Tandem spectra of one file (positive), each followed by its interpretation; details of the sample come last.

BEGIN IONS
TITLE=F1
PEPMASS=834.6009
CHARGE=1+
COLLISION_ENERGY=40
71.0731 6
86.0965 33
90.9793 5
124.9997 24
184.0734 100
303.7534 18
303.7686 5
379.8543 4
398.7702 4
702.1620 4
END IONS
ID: [M+H]+ of PC 40:6, C48H84NO8P (rule-based lipid annotation). Only the total of carbons and double bonds is known. RT 8.3 min.
Peak formulas, by exact mass: m/z 86.0965 C5H12N+

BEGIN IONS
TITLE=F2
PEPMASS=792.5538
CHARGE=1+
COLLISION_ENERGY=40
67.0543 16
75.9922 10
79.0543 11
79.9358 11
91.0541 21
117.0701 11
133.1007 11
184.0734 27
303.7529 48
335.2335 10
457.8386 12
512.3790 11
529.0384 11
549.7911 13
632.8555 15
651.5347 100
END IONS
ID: The ion is C45H79NO8P+. Class: Glycerophospholipids. (p = 1.00). RT 8.3 min.
Peak formulas, by exact mass: m/z 67.0543 C5H7+; m/z 79.0543 C6H7+; m/z 91.0541 C7H7+; m/z 117.0701 C9H9+; m/z 133.1007 C10H13+; m/z 335.2335 C17H36O4P+; m/z 651.5347 C43H71O4+

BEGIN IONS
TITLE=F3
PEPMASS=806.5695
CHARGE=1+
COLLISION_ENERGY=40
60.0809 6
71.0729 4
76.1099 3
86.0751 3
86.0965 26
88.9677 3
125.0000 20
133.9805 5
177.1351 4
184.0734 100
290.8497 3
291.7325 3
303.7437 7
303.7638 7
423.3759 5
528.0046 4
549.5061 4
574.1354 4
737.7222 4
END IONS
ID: Fragments are those of a phosphatidylcholine. Mass fits PC 38:6, C46H80NO8P, as [M+H]+. RT 8.2 min.
Peak formulas, by exact mass: m/z 60.0809 C3H10N+; m/z 86.0965 C5H12N+

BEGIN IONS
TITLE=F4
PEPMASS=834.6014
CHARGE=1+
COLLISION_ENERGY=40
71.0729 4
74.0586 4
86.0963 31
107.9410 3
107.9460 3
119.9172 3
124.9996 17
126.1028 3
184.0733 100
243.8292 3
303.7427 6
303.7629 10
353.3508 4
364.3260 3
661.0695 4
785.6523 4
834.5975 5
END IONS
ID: [M+H]+ of PC 40:6, C48H84NO8P (rule-based lipid annotation). RT 8.2 min.
Peak formulas, by exact mass: m/z 86.0963 C5H12N+; m/z 834.5975 C48H85NO8P+ precursor

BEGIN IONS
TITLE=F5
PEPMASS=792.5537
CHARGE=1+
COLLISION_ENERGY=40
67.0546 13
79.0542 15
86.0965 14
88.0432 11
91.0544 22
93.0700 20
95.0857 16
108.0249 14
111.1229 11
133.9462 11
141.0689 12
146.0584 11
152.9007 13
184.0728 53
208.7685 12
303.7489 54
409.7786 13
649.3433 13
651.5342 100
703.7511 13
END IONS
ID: The ion is C45H79NO8P+. (p = 0.97). RT 8.2 min.
Peak formulas, by exact mass: m/z 67.0546 C5H7+; m/z 79.0542 C6H7+; m/z 86.0965 C5H12N+; m/z 91.0544 C7H7+; m/z 93.0700 C7H9+; m/z 95.0857 C7H11+; m/z 141.0689 C11H9+; m/z 651.5342 C43H71O4+

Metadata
Source: Homo sapiens
Mass spectrometer: Thermo Q Exactive HF-X Orbitrap
Sample: material: monocytes (cultured cells); method: reversed phase C18, positive mode; treatment: beta-glucan; sample source: Cultured cells; chromatography: Reversed phase; ACQUITY UPLC BEH C18 (100 x 2.1mm,1.7um)
Title: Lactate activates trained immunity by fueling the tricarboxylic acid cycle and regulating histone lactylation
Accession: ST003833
